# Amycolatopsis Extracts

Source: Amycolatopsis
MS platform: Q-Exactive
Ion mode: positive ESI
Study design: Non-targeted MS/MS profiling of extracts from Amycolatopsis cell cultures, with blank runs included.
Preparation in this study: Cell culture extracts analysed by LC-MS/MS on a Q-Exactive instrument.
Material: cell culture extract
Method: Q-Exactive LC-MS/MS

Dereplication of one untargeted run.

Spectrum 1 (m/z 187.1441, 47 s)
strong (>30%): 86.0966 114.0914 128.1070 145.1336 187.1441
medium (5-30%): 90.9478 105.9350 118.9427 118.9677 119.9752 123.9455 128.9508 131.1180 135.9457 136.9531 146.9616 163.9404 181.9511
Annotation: [M+H]+ of C9H18N2O2: N-(5-acetamidopentyl)acetamide, CC(=O)NCCCCCNC(C)=O, or an isomer much like it. Confidence 0.92.
Ranked candidates for C9H18N2O2 [M+H]+: N-(5-acetamidopentyl)acetamide, CC(=O)NCCCCCNC(C)=O (0.46) | something else (0.54)
Peak formulas, by exact mass: m/z 86.0966 C5H12N+ | m/z 114.0914 C6H12NO+ loss of C3H7NO | m/z 128.1070 C7H14NO+ loss of C2H5NO | m/z 131.1180 C6H15N2O+ loss of C3H4O | m/z 145.1336 C7H17N2O+ loss of C2H2O | m/z 187.1441 C9H19N2O2+ (precursor)

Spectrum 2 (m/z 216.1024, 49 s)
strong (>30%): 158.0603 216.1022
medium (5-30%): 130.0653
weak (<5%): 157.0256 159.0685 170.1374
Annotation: Ion C13H14NO2+, likely [M+H]+ of C13H13NO2; structure open. Confidence 0.98.
Peak formulas, by exact mass: m/z 130.0653 C9H8N+ loss of C4H6O2 | m/z 158.0603 C10H8NO+ loss of C3H6O | m/z 216.1022 C13H14NO2+ (precursor)

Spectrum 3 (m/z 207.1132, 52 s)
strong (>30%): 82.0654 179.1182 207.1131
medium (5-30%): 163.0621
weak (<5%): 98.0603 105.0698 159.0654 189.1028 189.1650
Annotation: The ion is C11H15N2O2+. Confidence 0.99.
Peak formulas, by exact mass: m/z 82.0654 C5H8N+ | m/z 98.0603 C5H8NO+ | m/z 105.0698 C8H9+ | m/z 163.0621 C9H9NO2+• | m/z 179.1182 C10H15N2O+ loss of CO | m/z 189.1028 C11H13N2O+ loss of H2O | m/z 207.1131 C11H15N2O2+ (precursor)

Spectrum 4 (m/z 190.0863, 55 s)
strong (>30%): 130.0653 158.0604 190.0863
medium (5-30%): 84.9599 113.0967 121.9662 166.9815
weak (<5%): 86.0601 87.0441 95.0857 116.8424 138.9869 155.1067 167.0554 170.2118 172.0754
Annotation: Ion C11H12NO2+, likely [M+H]+ of C11H11NO2; structure open. Confidence 0.92.
Ranked candidates for C11H11NO2 [M+H]+: Indole-3-propionic acid, O=C(O)CCc1c[nH]c2ccccc12 (0.29) | something else (0.71)
Peak formulas, by exact mass: m/z 130.0653 C9H8N+ loss of C2H4O2 | m/z 158.0604 C10H8NO+ loss of CH4O | m/z 190.0863 C11H12NO2+ (precursor)

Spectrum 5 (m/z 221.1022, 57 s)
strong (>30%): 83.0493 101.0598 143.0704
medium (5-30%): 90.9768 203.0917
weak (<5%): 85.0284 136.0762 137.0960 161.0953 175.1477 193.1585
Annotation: Ion C9H17O6+, likely [M+H]+ of C9H16O6; structure open. Confidence 0.99.
Peak formulas, by exact mass: m/z 83.0493 C5H7O+ | m/z 101.0598 C5H9O2+ | m/z 143.0704 C7H11O3+ loss of C2H6O3 | m/z 203.0917 C9H15O5+ loss of H2O

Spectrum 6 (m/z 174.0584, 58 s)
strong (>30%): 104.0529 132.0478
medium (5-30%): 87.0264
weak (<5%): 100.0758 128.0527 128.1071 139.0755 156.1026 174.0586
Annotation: The ion is C7H12NO2S+. Confidence 1.00.
Peak formulas, by exact mass: m/z 87.0264 C4H7S+ loss of C3H5NO2 | m/z 104.0529 C4H10NS+ loss of C3H2O2 | m/z 132.0478 C5H10NOS+ loss of C2H2O | m/z 174.0586 C7H12NO2S+ (precursor)

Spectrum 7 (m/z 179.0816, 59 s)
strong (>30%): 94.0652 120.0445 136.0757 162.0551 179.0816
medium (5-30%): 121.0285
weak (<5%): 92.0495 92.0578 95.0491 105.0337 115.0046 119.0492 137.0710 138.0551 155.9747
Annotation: The ion is C9H11N2O2+. Likely class: Benzene and substituted derivatives. Confidence 1.00.
Peak formulas, by exact mass: m/z 94.0652 C6H8N+ loss of C3H3NO2 | m/z 120.0445 C7H6NO+ loss of C2H5NO | m/z 121.0285 C7H5O2+ loss of C2H6N2 | m/z 136.0757 C8H10NO+ loss of HNCO | m/z 162.0551 C9H8NO2+ loss of NH3 | m/z 179.0816 C9H11N2O2+ (precursor)

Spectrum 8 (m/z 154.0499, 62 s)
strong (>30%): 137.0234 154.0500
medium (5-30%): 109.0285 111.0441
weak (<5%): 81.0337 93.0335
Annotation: The ion is C7H8NO3+. Likely class: Benzene and substituted derivatives. Confidence 1.00.
Peak formulas, by exact mass: m/z 109.0285 C6H5O2+ loss of CH3NO | m/z 111.0441 C6H7O2+ loss of HNCO | m/z 137.0234 C7H5O3+ loss of NH3 | m/z 154.0500 C7H8NO3+ (precursor)

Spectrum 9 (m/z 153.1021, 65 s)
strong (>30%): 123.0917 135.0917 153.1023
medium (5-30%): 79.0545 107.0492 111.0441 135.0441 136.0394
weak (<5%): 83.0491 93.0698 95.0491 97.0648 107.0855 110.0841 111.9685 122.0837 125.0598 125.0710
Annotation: The ion is C8H13N2O+. Confidence 0.98.
Ranked candidates for C8H12N2O [M+H]+: 2-(3,6-dimethylpyrazin-2-yl)ethanol, Cc1cnc(C)c(CCO)n1 (0.12) | Cc1cnc(CCO)c(C)n1 (in silico) (0.04) | something else (0.84)
Peak formulas, by exact mass: m/z 79.0545 C6H7+ loss of C2H6N2O | m/z 95.0491 C6H7O+ loss of C2H6N2 | m/z 107.0492 C7H7O+ loss of CH6N2 | m/z 123.0917 C7H11N2+ loss of CH2O | m/z 135.0917 C8H11N2+ loss of H2O | m/z 153.1023 C8H13N2O+ (precursor)

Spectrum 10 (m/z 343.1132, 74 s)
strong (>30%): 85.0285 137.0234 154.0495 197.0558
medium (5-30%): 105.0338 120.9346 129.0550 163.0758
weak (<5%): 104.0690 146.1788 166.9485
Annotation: The ion is C14H19N2O8+. Confidence 0.95.
Peak formulas, by exact mass: m/z 85.0285 C4H5O2+ | m/z 105.0338 C7H5O+ | m/z 129.0550 C6H9O3+ | m/z 137.0234 C7H5O3+ | m/z 154.0495 C7H8NO3+ | m/z 163.0758 C10H11O2+ | m/z 197.0558 C8H9N2O4+

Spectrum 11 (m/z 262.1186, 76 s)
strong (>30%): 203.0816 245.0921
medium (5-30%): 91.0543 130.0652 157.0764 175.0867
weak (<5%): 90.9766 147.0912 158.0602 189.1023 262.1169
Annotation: The ion is C13H16N3O3+. Confidence 1.00.
Peak formulas, by exact mass: m/z 91.0543 C7H7+ | m/z 130.0652 C9H8N+ | m/z 157.0764 C10H9N2+ | m/z 158.0602 C10H8NO+ | m/z 175.0867 C10H11N2O+ loss of C3H5NO2 | m/z 203.0816 C11H11N2O2+ loss of C2H5NO | m/z 245.0921 C13H13N2O3+ loss of NH3 | m/z 262.1169 C13H16N3O3+ (precursor)

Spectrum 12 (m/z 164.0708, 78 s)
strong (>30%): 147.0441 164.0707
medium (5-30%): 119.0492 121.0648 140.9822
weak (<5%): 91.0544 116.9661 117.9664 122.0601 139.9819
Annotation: The ion is C9H10NO2+. Confidence 1.00.
Peak formulas, by exact mass: m/z 119.0492 C8H7O+ loss of CH3NO | m/z 121.0648 C8H9O+ loss of HNCO | m/z 147.0441 C9H7O2+ loss of NH3 | m/z 164.0707 C9H10NO2+ (precursor)

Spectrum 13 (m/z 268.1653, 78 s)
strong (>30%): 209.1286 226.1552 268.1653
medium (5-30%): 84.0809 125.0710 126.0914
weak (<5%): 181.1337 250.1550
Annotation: The ion is C13H22N3O3+. Confidence 1.00.
Peak formulas, by exact mass: m/z 84.0809 C5H10N+ | m/z 125.0710 C6H9N2O+ | m/z 126.0914 C7H12NO+ | m/z 209.1286 C11H17N2O2+ loss of C2H5NO | m/z 226.1552 C11H20N3O2+ loss of C2H2O | m/z 268.1653 C13H22N3O3+ (precursor)

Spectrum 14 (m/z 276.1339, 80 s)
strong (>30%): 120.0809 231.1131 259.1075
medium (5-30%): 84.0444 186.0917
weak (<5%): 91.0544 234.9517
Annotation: The ion is C14H18N3O3+. Confidence 1.00.
Ranked candidates for C14H17N3O3 [M+H]+: Cyclo(S-Phe-S-Gln), NC(=O)CCC1NC(=O)C(Cc2ccccc2)NC1=O (0.30) | something else (0.70)
Peak formulas, by exact mass: m/z 84.0444 C4H6NO+ | m/z 120.0809 C8H10N+ | m/z 186.0917 C12H12NO+ loss of C2H6N2O2 | m/z 231.1131 C13H15N2O2+ loss of CH3NO | m/z 259.1075 C14H15N2O3+ loss of NH3

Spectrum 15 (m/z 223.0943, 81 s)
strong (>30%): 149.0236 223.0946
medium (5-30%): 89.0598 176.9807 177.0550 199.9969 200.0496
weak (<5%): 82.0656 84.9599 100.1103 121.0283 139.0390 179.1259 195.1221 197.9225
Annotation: No confident match or formula.

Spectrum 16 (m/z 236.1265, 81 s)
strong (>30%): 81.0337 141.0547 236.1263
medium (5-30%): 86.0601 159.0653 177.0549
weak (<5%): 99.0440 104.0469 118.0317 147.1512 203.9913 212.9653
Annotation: No confident match or formula.

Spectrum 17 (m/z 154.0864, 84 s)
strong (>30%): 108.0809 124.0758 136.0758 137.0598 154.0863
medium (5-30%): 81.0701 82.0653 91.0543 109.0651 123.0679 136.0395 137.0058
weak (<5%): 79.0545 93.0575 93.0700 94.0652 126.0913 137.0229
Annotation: The ion is C8H12NO2+. Confidence 0.99.
Peak formulas, by exact mass: m/z 81.0701 C6H9+ loss of C2H3NO2 | m/z 82.0653 C5H8N+ loss of C3H4O2 | m/z 91.0543 C7H7+ loss of CH5NO2 | m/z 93.0700 C7H9+ loss of CH3NO2 | m/z 108.0809 C7H10N+ loss of CH2O2 | m/z 109.0651 C7H9O+ loss of CH3NO | m/z 124.0758 C7H10NO+ loss of CH2O | m/z 136.0758 C8H10NO+ loss of H2O | m/z 137.0598 C8H9O2+ loss of NH3 | m/z 154.0863 C8H12NO2+ (precursor)

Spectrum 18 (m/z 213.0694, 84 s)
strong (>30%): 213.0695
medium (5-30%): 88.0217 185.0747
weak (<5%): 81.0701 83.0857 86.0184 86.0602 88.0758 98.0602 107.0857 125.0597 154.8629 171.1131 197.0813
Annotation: Best ion formula, uncertain: C9H13N2O2S+. Confidence 0.61.
Ranked candidates for C9H12N2O2S [M+H]+: 5-thia-1,7-diazatricyclo[7.3.0.03,7]dodecane-2,8-dione, O=C1C2CSCN2C(=O)C2CCCN12 (0.24) | 4-thia-1,7-diazatricyclo[7.3.0.03,7]dodecane-2,8-dione, O=C1C2SCCN2C(=O)C2CCCN12 (0.05) | something else (0.71)
Peak formulas, by exact mass: m/z 81.0701 C6H9+ | m/z 83.0857 C6H11+ | m/z 86.0602 C4H8NO+ | m/z 88.0217 C3H6NS+ | m/z 88.0758 C4H10NO+ | m/z 98.0602 C5H8NO+ | m/z 107.0857 C8H11+ | m/z 125.0597 C7H9O2+ loss of C2H4N2S | m/z 185.0747 C8H13N2OS+ loss of CO | m/z 213.0695 C9H13N2O2S+ (precursor)

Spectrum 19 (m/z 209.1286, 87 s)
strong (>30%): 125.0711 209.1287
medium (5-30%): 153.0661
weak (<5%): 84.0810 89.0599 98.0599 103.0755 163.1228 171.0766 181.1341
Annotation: The ion is C11H17N2O2+. Confidence 0.97.
Peak formulas, by exact mass: m/z 125.0711 C6H9N2O+ loss of C5H8O | m/z 153.0661 C7H9N2O2+ loss of C4H8 | m/z 209.1287 C11H17N2O2+ (precursor)

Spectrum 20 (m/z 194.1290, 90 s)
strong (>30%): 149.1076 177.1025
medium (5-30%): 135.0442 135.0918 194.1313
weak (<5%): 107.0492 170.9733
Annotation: Ion C10H16N3O+, likely [M+H]+ of C10H15N3O; structure open. Confidence 0.90.
Peak formulas, by exact mass: m/z 135.0918 C8H11N2+ loss of C2H5NO | m/z 149.1076 C9H13N2+ loss of CH3NO | m/z 177.1025 C10H13N2O+ loss of NH3 | m/z 194.1313 C10H16N3O+ (precursor)

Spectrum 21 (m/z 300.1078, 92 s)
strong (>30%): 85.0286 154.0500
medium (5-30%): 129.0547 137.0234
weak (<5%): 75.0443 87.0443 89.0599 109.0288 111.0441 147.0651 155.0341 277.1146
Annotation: Ion C13H18NO7+, likely [M+H]+ of C13H17NO7; structure open. Likely class: Organooxygen compounds. Confidence 0.99.
Peak formulas, by exact mass: m/z 85.0286 C4H5O2+ | m/z 111.0441 C6H7O2+ | m/z 129.0547 C6H9O3+ | m/z 137.0234 C7H5O3+ | m/z 154.0500 C7H8NO3+

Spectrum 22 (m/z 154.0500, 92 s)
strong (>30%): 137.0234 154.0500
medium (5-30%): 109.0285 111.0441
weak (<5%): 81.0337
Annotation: The ion is C7H8NO3+. Likely class: Benzene and substituted derivatives. Confidence 1.00.
Peak formulas, by exact mass: m/z 109.0285 C6H5O2+ loss of CH3NO | m/z 111.0441 C6H7O2+ loss of HNCO | m/z 137.0234 C7H5O3+ loss of NH3 | m/z 154.0500 C7H8NO3+ (precursor)

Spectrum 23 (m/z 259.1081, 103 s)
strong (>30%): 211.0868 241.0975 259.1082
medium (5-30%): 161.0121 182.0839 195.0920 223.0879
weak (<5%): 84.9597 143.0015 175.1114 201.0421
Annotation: Ion C14H15N2O3+, likely [M+H]+ of C14H14N2O3; structure open. Likely class: Harmala alkaloids. Confidence 0.99.
Ranked candidates for C14H14N2O3 [M+H]+: Pyridindolol, OCc1cc2c([nH]c3ccccc32)c(C(O)CO)n1 (0.30) | OCC(O)C(O)c1nccc2c1[nH]c1ccccc12 (in silico) (0.08) | something else (0.62)
Peak formulas, by exact mass: m/z 182.0839 C12H10N2+• | m/z 195.0920 C13H11N2+ loss of CH2O2 + H2O | m/z 211.0868 C13H11N2O+ loss of CH4O2 | m/z 223.0879 C14H11N2O+ loss of 2 H2O | m/z 241.0975 C14H13N2O2+ loss of H2O | m/z 259.1082 C14H15N2O3+ (precursor)

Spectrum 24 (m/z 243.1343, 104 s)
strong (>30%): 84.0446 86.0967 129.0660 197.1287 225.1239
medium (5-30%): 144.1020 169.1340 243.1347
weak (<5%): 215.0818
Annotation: Ion C11H19N2O4+, likely [M+H]+ of C11H18N2O4; structure open. Likely class: Carboxylic acids and derivatives. Confidence 0.84.
Ranked candidates for C11H18N2O4 [M+H]+: 3-(5-butan-2-yl-3,6-dioxopiperazin-2-yl)propanoic acid, CCC(C)C1NC(=O)C(CCC(=O)O)NC1=O (0.07) | PyroglutamylIsoleucine, CCC(C)C(NC(=O)C1CCC(=O)N1)C(=O)O (0.06) | Pyroglutamylleucine, CC(C)CC(NC(=O)C1CCC(=O)N1)C(=O)O (0.05) | something else (0.82)
Peak formulas, by exact mass: m/z 84.0446 C4H6NO+ | m/z 86.0967 C5H12N+ | m/z 129.0660 C5H9N2O2+ | m/z 144.1020 C7H14NO2+ loss of C4H5NO2 | m/z 169.1340 C9H17N2O+ loss of C2H2O3 | m/z 197.1287 C10H17N2O2+ loss of CH2O2 | m/z 225.1239 C11H17N2O3+ loss of H2O | m/z 243.1347 C11H19N2O4+ (precursor)

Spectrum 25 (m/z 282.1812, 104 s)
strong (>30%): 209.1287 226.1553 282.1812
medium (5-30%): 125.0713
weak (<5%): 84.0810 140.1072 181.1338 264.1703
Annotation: Ion C14H24N3O3+, likely [M+H]+ of C14H23N3O3; structure open. Confidence 0.85.
Peak formulas, by exact mass: m/z 125.0713 C6H9N2O+ | m/z 209.1287 C11H17N2O2+ loss of C3H7NO | m/z 226.1553 C11H20N3O2+ loss of C3H4O | m/z 282.1812 C14H24N3O3+ (precursor)

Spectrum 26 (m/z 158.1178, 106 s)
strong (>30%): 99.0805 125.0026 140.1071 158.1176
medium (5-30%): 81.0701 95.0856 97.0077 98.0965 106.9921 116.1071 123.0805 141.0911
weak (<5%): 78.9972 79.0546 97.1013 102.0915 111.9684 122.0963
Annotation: The ion is C8H16NO2+. Confidence 0.98.
Peak formulas, by exact mass: m/z 81.0701 C6H9+ loss of C2H7NO2 | m/z 95.0856 C7H11+ loss of CH5NO2 | m/z 98.0965 C6H12N+ loss of C2H4O2 | m/z 99.0805 C6H11O+ loss of C2H5NO | m/z 116.1071 C6H14NO+ loss of C2H2O | m/z 123.0805 C8H11O+ loss of H2O + NH3 | m/z 140.1071 C8H14NO+ loss of H2O | m/z 141.0911 C8H13O2+ loss of NH3 | m/z 158.1176 C8H16NO2+ (precursor)

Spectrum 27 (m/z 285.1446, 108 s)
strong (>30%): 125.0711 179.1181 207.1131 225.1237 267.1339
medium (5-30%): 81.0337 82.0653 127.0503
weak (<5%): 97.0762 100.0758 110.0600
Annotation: Ion C13H21N2O5+, likely [M+H]+ of C13H20N2O5; structure open. Likely class: Carboxylic acids and derivatives. Confidence 0.98.
Peak formulas, by exact mass: m/z 81.0337 C5H5O+ | m/z 82.0653 C5H8N+ | m/z 125.0711 C6H9N2O+ | m/z 127.0503 C5H7N2O2+ | m/z 179.1181 C10H15N2O+ | m/z 207.1131 C11H15N2O2+ loss of C2H6O3 | m/z 225.1237 C11H17N2O3+ loss of C2H4O2 | m/z 267.1339 C13H19N2O4+ loss of H2O

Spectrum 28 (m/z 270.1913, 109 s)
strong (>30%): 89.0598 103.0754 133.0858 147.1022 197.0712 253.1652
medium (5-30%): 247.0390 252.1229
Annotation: Best structure, with high confidence: 2,5,8,11,14-Pentaoxahexadecan-16-ol, COCCOCCOCCOCCOCCO (C11H24O6, [M+NH4]+). Likely class: Organooxygen compounds. Confidence 0.92.
Ranked candidates for C11H24O6 [M+NH4]+: 2,5,8,11,14-Pentaoxahexadecan-16-ol, COCCOCCOCCOCCOCCO (0.92) | something else (0.08)
Peak formulas, by exact mass: m/z 89.0598 C4H9O2+ | m/z 103.0754 C5H11O2+ (*CCOCCOC) | m/z 133.0858 C6H13O3+ | m/z 147.1022 C7H15O3+ (*CCOCCOCCOC) | m/z 253.1652 C11H25O6+ loss of NH3

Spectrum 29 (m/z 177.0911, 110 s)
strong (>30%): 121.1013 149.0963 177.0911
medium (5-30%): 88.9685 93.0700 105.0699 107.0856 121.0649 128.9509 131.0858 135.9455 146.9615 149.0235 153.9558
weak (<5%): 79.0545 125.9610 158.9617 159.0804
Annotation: The ion is C11H13O2+. Confidence 1.00.
Peak formulas, by exact mass: m/z 93.0700 C7H9+ loss of C4H4O2 | m/z 105.0699 C8H9+ loss of C3H4O2 | m/z 107.0856 C8H11+ loss of C3H2O2 | m/z 121.0649 C8H9O+ loss of C3H4O | m/z 121.1013 C9H13+ loss of C2O2 | m/z 131.0858 C10H11+ loss of CH2O2 | m/z 149.0963 C10H13O+ loss of CO | m/z 159.0804 C11H11O+ loss of H2O | m/z 177.0911 C11H13O2+ (precursor)
